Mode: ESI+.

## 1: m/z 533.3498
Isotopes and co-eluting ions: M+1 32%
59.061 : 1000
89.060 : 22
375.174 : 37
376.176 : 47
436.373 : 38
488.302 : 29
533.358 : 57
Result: Ion formula C30H50N2O4P+; adduct and structure open. Another ion of the same compound would help confirm this. Retention time: 55 s. CE 35.
Fragment ions: 59.061 C2H7N2+; 533.358 C30H50N2O4P+ (precursor)

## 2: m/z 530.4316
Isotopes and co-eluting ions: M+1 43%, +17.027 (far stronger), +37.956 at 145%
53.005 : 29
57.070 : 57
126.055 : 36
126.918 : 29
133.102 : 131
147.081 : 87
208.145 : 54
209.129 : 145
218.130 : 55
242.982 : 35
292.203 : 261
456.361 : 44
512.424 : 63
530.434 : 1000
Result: Formula only (level 4): ion C32H56N3O3+; adduct uncertain. Retention time: 64 s. CE 35.
Fragment ions: 57.070 C4H9+; 126.055 C6H8NO2+; 133.102 C10H13+; 147.081 C10H11O+; 208.145 C11H18N3O+; 209.129 C11H17N2O2+; 218.130 C12H16N3O+; 292.203 C16H26N3O2+; 456.361 C28H46N3O2+ loss of C4H10O; 512.424 C32H54N3O2+ loss of H2O; 530.434 C32H56N3O3+ (precursor)

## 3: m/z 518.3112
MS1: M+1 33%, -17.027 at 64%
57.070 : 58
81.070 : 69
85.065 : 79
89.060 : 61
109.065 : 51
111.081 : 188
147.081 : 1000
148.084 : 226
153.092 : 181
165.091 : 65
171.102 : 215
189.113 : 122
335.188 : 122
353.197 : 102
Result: Likely formula C29H40O7 ([M+NH4]+, ion C29H44NO7+). Retention time: 70 s. CE 35.
Fragment ions: 57.070 C4H9+; 81.070 C6H9+; 85.065 C5H9O+; 109.065 C7H9O+; 111.081 C7H11O+; 147.081 C10H11O+; 153.092 C9H13O2+; 165.091 C10H13O2+; 171.102 C9H15O3+; 189.113 C9H17O4+; 335.188 C19H27O5+; 353.197 C19H29O6+

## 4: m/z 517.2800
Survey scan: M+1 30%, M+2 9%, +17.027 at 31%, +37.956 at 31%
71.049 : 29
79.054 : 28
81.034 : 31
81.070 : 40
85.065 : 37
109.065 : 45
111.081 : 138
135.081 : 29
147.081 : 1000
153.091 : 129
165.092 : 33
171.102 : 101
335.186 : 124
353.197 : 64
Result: Ion formula C29H41O8+; adduct and structure open. Retention time: 70 s. CE 35.
Fragment ions: 109.065 C7H9O+; 111.081 C7H11O+; 147.081 C10H11O+; 153.091 C9H13O2+; 171.102 C9H15O3+; 335.186 C19H27O5+; 353.197 C19H29O6+

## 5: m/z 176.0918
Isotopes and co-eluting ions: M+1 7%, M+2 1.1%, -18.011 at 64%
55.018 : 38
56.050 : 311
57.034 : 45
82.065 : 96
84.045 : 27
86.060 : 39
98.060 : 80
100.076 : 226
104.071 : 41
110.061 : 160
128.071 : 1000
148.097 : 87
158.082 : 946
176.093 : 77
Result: Likely formula C7H13NO4 ([M+H]+, ion C7H14NO4+). Retention time: 112 s. CE 35.
Fragment ions: 56.050 C3H6N+; 57.034 C3H5O+; 82.065 C5H8N+ loss of C2H6O4; 98.060 C5H8NO+ loss of C2H6O3; 100.076 C5H10NO+ loss of C2H4O3; 104.071 C4H10NO2+ loss of C3H4O2; 110.061 C6H8NO+ loss of CH6O3; 128.071 C6H10NO2+ loss of CH4O2; 148.097 C6H14NO3+ loss of CO; 158.082 C7H12NO3+ loss of H2O; 176.093 C7H14NO4+ (precursor)

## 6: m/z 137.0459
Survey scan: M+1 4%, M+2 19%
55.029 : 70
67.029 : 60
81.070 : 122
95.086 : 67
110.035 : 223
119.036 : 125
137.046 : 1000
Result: Likely formula C5H4N4O ([M+H]+, ion C5H5N4O+). Retention time: 112 s. CE 35.
Chance of each structure for C5H4N4O [M+H]+: Hypoxanthine, Oc1ncnc2nc[nH]c12 (32%); Allopurinol, Oc1ncnc2n[nH]cc12 (7%); not listed (61%)
Fragment ions: 55.029 C2H3N2+ loss of C3H2N2O; 67.029 C3H3N2+ loss of C2H2N2O; 110.035 C4H4N3O+ loss of HCN; 119.036 C5H3N4+ loss of H2O; 137.046 C5H5N4O+ (precursor)

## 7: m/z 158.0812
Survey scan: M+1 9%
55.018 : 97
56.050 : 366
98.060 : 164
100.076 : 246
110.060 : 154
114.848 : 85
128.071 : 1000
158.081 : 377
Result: Ion formula C7H12NO3+; adduct and structure open. Retention time: 114 s. CE 35.
Fragment ions: 55.018 C3H3O+; 56.050 C3H6N+; 98.060 C5H8NO+ loss of C2H4O2; 100.076 C5H10NO+ loss of C2H2O2; 110.060 C6H8NO+ loss of CH4O2; 128.071 C6H10NO2+ loss of CH2O; 158.081 C7H12NO3+ (precursor)

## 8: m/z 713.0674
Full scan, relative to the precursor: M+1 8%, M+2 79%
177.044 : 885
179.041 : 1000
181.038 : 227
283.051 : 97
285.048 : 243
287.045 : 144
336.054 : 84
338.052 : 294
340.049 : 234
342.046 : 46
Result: Not annotated. Retention time: 125 s. CE 35.

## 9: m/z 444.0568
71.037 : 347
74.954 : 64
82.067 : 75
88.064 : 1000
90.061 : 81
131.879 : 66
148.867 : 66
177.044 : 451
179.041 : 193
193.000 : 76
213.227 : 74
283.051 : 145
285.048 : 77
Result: Unassigned. Retention time: 135 s. CE 35.

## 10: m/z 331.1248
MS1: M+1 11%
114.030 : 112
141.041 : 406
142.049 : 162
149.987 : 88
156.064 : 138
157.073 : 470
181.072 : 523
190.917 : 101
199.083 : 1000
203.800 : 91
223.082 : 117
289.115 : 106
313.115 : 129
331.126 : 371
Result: Likely formula C12H18N4O7 ([M+H]+, ion C12H19N4O7+). Retention time: 158 s. CE 35.
Fragment ions: 114.030 C3H4N3O2+; 141.041 C4H5N4O2+; 142.049 C4H6N4O2+•; 156.064 C5H8N4O2+•; 157.073 C5H9N4O2+; 199.083 C7H11N4O3+; 223.082 C8H15O7+; 289.115 C10H17N4O6+ loss of C2H2O; 313.115 C12H17N4O6+ loss of H2O; 331.126 C12H19N4O7+ (precursor)

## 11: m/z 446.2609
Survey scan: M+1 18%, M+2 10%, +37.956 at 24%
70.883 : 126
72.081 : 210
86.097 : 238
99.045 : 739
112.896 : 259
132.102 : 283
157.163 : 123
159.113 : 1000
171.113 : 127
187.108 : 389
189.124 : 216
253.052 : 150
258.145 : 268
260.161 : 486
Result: Likely formula C19H35N5O7 ([M+H]+, ion C19H36N5O7+). Retention time: 191 s. CE 35.
Fragment ions: 72.081 C4H10N+; 86.097 C5H12N+; 99.045 C5H7O2+; 132.102 C6H14NO2+; 159.113 C7H15N2O2+; 171.113 C8H15N2O2+; 187.108 C8H15N2O3+; 189.124 C8H17N2O3+; 258.145 C11H20N3O4+; 260.161 C11H22N3O4+

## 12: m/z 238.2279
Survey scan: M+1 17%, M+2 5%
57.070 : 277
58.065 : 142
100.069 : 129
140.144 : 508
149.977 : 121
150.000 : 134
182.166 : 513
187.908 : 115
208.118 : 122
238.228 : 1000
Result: Ion formula C14H28N3+; adduct and structure open. Retention time: 194 s. CE 35.
Fragment ions: 57.070 C4H9+; 58.065 C3H8N+; 140.144 C9H18N+ loss of C5H10N2; 182.166 C10H20N3+ loss of C4H8; 238.228 C14H28N3+ (precursor)

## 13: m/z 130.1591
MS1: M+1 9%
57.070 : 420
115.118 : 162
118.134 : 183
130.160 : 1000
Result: Ion formula C8H20N+; adduct and structure open. Retention time: 196 s. CE 35.
Fragment ions: 57.070 C4H9+ loss of C4H11N; 130.160 C8H20N+ (precursor)

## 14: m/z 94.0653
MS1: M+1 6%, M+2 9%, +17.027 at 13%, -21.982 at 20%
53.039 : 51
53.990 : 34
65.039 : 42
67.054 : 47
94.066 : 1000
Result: Ion formula C6H8N+; adduct and structure open. Retention time: 264 s. CE 35.
Fragment ions: 53.039 C4H5+ loss of C2H3N; 65.039 C5H5+ loss of CH3N; 67.054 C5H7+ loss of HCN; 94.066 C6H8N+ (precursor)

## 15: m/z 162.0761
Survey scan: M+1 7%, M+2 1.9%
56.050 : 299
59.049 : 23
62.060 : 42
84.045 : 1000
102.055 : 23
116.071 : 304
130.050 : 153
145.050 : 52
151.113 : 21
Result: Glutamic acid gamma methyl ester, C6H11NO4, [M+H]+, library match (level 2). SMILES COC(=O)CCC(N)C(=O)O. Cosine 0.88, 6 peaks. Retention time: 321 s. CE 35.
Fragment ions: 56.050 C3H6N+; 84.045 C4H6NO+ loss of C2H6O3; 102.055 C4H8NO2+ from *CCC(N)C(=O)O; 116.071 C5H10NO2+ loss of CH2O2; 130.050 C5H8NO3+ loss of CH4O; 145.050 C6H9O4+ loss of NH3

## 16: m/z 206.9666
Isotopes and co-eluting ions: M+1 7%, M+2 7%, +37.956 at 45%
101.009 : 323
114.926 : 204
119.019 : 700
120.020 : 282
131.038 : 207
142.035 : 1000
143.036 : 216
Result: No confident match or formula. Retention time: 328 s. CE 35.

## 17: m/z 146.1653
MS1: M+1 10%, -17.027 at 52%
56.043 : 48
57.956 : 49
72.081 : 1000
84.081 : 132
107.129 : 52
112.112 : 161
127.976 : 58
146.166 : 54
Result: Best structure, with high confidence: spermidine, NCCCCNCCCN (C7H19N3, [M+H]+). Class: Organonitrogen compounds. Retention time: 346 s. CE 35.
Chance of each structure for C7H19N3 [M+H]+: spermidine, NCCCCNCCCN (93%); not listed (7%)
Fragment ions: 72.081 C4H10N+ from *CCCCN; 146.166 C7H20N3+ (precursor)

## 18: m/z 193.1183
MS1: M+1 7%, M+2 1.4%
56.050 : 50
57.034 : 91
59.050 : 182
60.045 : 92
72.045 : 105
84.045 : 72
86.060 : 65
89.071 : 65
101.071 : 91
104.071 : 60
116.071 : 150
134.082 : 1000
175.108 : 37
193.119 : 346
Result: Likely formula C7H16N2O4 ([M+H]+, ion C7H17N2O4+). Class: Carboxylic acids and derivatives. Retention time: 364 s. CE 35.
Chance of each structure for C7H16N2O4 [M+H]+: NC(=O)CCNC(CO)(CO)CO (49%); not listed (51%)
Fragment ions: 56.050 C3H6N+; 57.034 C3H5O+; 59.050 C3H7O+; 60.045 C2H6NO+; 72.045 C3H6NO+; 84.045 C4H6NO+; 86.060 C4H8NO+; 89.071 C3H9N2O+; 101.071 C4H9N2O+ loss of C3H8O3; 104.071 C4H10NO2+ loss of C3H7NO2; 116.071 C5H10NO2+ loss of C2H7NO2; 134.082 C5H12NO3+ loss of C2H5NO; 193.119 C7H17N2O4+ (precursor)

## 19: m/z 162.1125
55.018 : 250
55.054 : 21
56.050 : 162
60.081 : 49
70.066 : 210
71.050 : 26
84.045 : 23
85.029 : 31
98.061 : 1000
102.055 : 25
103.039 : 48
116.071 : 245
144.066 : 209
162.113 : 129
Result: Ion formula C7H16NO3+; adduct and structure open. Retention time: 373 s. CE 35.
Fragment ions: 55.018 C3H3O+; 56.050 C3H6N+; 60.081 C3H10N+; 70.066 C4H8N+ loss of C3H8O3; 98.061 C5H8NO+ loss of C2H8O2; 103.039 C4H7O3+ loss of C3H9N; 116.071 C5H10NO2+ loss of C2H6O; 162.113 C7H16NO3+ (precursor)

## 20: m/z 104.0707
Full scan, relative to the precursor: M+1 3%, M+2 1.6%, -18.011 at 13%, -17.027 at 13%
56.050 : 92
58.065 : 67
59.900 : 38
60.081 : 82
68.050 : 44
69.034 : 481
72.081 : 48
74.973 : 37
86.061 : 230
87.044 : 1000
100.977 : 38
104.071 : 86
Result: Putatively gamma-Aminobutyric acid (C4H9NO2, [M+H]+): NCCCC(=O)O Ambiguous: 3-aminoisobutanoic acid (CC(CN)C(=O)O) fits too. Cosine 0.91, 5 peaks. Retention time: 379 s. CE 35.
Fragment ions: 60.081 C3H10N+ loss of CO2; 68.050 C4H6N+ loss of 2 H2O; 69.034 C4H5O+ loss of H2O + NH3; 86.061 C4H8NO+ loss of H2O; 87.044 C4H7O2+ loss of NH3; 104.071 C4H10NO2+ (precursor)

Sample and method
Sample origin: Vibrio cholerae
Mass spectrometer: Thermo Fusion Orbitrap
Study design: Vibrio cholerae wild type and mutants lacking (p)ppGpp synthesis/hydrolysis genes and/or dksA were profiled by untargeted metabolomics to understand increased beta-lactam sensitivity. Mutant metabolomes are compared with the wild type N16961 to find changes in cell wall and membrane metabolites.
Sample metadata: material: bacterial cells; strain: N16961 background; genotype: wild type; method: hilic pos; sample source: Bacterial origin
Study: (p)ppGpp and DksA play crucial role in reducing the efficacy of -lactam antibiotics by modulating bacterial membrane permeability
